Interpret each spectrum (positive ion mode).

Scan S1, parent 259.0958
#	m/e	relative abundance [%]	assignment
1	161.058	2	C10H9O2+
2	173.060	2
3	177.052	3
4	181.068	1
5	187.035	1
6	189.051	4
7	190.056	1
8	198.067	1
9	199.075	2	C13H11O2+
10	201.054	7	C12H9O3+
11	202.026	2
12	202.057	1
13	203.069	2	C12H11O3+
14	205.048	7	C11H9O4+
15	206.051	1
16	213.054	3	C13H9O3+
17	216.041	1
18	216.074	1
19	217.049	6	C12H9O4+
20	226.067	1
21	227.068	10	C14H11O3+
22	229.049	31	C13H9O4+
23	229.086	1
24	230.052	3
25	241.084	1	C15H13O3+
26	243.065	3	C14H11O4+
27	244.072	5	C14H12O4+•
28	259.096	100	C15H15O4+ (precursor)
Call: Ion formula C15H15O4+; adduct and structure open. Likely class: Coumarins and derivatives. It comes off at 4.9 min.

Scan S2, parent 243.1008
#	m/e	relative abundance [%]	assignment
1	103.053	5	C8H7+
2	105.070	5	C8H9+
3	119.050	5	C8H7O+
4	123.046	5
5	130.043	4
6	131.048	19	C9H7O+
7	145.062	6
8	151.111	5
9	155.049	5	C11H7O+
10	156.094	6
11	158.034	7
12	159.044	10	C10H7O2+
13	160.120	6
14	171.048	8
15	171.079	4	C12H11O+
16	175.037	15	C10H7O3+
17	177.060	5
18	183.087	6
19	187.038	7	C11H7O3+
20	187.112	4	C13H15O+
21	189.054	91	C11H9O3+
22	190.055	12
23	201.054	42	C12H9O3+
24	212.083	6
25	213.057	7
26	225.093	4
27	229.082	10
28	243.102	100	C15H15O3+ (precursor)
Call: Ion formula C15H15O3+; adduct and structure open. Likely class: Coumarins and derivatives. It comes off at 4.6 min.

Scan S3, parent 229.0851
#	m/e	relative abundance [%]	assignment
1	95.084	1
2	131.047	2
3	145.062	1
4	145.097	1
5	147.043	2	C9H7O2+
6	155.086	2
7	159.045	4
8	160.047	1
9	168.055	1
10	171.043	2	C11H7O2+
11	173.058	1	C11H9O2+
12	173.095	1	C12H13O+
13	175.039	12	C10H7O3+
14	175.146	1
15	176.041	2
16	185.059	2	C12H9O2+
17	186.069	1
18	187.038	5	C11H7O3+
19	187.076	3
20	188.042	1
21	197.059	1	C13H9O2+
22	199.039	1	C12H7O3+
23	201.052	3	C12H9O3+
24	201.090	1	C13H13O2+
25	211.072	2
26	213.053	5	C13H9O3+
27	214.062	4	C13H10O3+•
28	229.085	100	C14H13O3+ (precursor)
Call: Ion formula C14H13O3+; adduct and structure open. May be an in-source fragment. It comes off at 4.9 min.

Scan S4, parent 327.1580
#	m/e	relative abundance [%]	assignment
1	155.085	2	C12H11+
2	165.070	2	C13H9+
3	182.068	2
4	183.078	4
5	185.058	3	C12H9O2+
6	201.057	2
7	203.036	3
8	211.074	6	C14H11O2+
9	213.057	5
10	217.047	3	C12H9O4+
11	227.065	3
12	229.050	4
13	239.068	27	C15H11O3+
14	240.075	5	C15H12O3+•
15	241.048	11	C14H9O4+
16	243.064	2	C14H11O4+
17	253.084	6	C16H13O3+
18	255.064	8	C15H11O4+
19	257.074	2
20	259.099	8
21	270.085	2
22	271.096	23	C16H15O4+
23	272.104	3	C16H16O4+•
24	285.112	18	C17H17O4+
25	297.110	21	C18H17O4+
26	298.116	3
27	325.119	2
28	327.159	100	C20H23O4+ (precursor)
Call: Ion formula C20H23O4+; adduct and structure open. It comes off at 4.9 min.

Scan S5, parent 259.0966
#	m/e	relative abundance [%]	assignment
1	128.060	1
2	161.059	2	C10H9O2+
3	173.059	2	C11H9O2+
4	177.056	1
5	187.039	1	C11H7O3+
6	189.054	7	C11H9O3+
7	199.076	1
8	201.056	4
9	202.028	2
10	203.034	2	C11H7O4+
11	203.069	1	C12H11O3+
12	205.048	5	C11H9O4+
13	213.056	3
14	215.034	1
15	217.049	6	C12H9O4+
16	217.087	2
17	226.061	2
18	227.070	7	C14H11O3+
19	228.072	1
20	229.049	26	C13H9O4+
21	229.082	1
22	230.053	4
23	231.059	2
24	231.101	1	C14H15O3+
25	243.065	3	C14H11O4+
26	244.074	4
27	245.071	1
28	259.097	100	C15H15O4+ (precursor)
Call: Ion formula C15H15O4+; adduct and structure open. Likely class: Coumarins and derivatives. It comes off at 4.8 min.

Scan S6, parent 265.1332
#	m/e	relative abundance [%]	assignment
1	105.032	15	C7H5O+
2	143.073	4
3	144.080	100	C10H10N+
4	145.083	11
5	248.109	5
6	265.134	25	C17H17N2O+ (precursor)
Call: Ion formula C17H17N2O+; adduct and structure open. It comes off at 4.6 min.

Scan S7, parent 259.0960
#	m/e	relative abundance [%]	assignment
1	83.049	3	C5H7O+
2	84.051	1
3	117.067	1
4	132.080	1
5	144.080	7
6	145.083	4
7	161.059	2	C10H9O2+
8	173.058	2	C11H9O2+
9	175.124	2
10	176.124	2
11	177.055	2	C10H9O3+
12	189.056	5
13	199.075	1
14	201.054	6	C12H9O3+
15	202.056	1
16	203.032	2	C11H7O4+
17	205.049	6	C11H9O4+
18	213.055	4	C13H9O3+
19	217.048	7	C12H9O4+
20	217.085	1	C13H13O3+
21	227.070	11	C14H11O3+
22	228.075	2
23	229.049	32	C13H9O4+
24	229.087	1
25	230.052	6
26	243.066	3
27	244.073	5	C14H12O4+•
28	259.097	100	C15H15O4+ (precursor)
Call: Ion formula C15H15O4+; adduct and structure open. It comes off at 4.7 min.

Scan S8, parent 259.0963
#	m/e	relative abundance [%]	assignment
1	159.044	1	C10H7O2+
2	161.058	2	C10H9O2+
3	171.080	2	C12H11O+
4	173.059	2	C11H9O2+
5	177.056	1
6	189.054	5	C11H9O3+
7	190.055	1
8	199.073	2	C13H11O2+
9	201.053	6	C12H9O3+
10	202.027	1
11	203.032	1	C11H7O4+
12	205.050	7	C11H9O4+
13	206.049	1
14	213.053	3	C13H9O3+
15	215.068	1	C13H11O3+
16	217.049	5	C12H9O4+
17	217.086	2	C13H13O3+
18	218.051	1
19	226.065	1
20	227.070	12	C14H11O3+
21	228.075	1
22	229.049	22	C13H9O4+
23	229.083	1	C14H13O3+
24	230.052	5
25	231.063	1	C13H11O4+
26	243.064	3	C14H11O4+
27	244.072	5	C14H12O4+•
28	259.096	100	C15H15O4+ (precursor)
Call: Ion formula C15H15O4+; adduct and structure open. It comes off at 4.8 min.

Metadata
Source: Citrus sinensis
Mass spectrometer: maXis 4G
Preparation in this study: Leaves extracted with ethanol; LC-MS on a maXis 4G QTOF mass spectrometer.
Extract: ethanol
Material: leaf
Method: maXis 4G LC-MS
Data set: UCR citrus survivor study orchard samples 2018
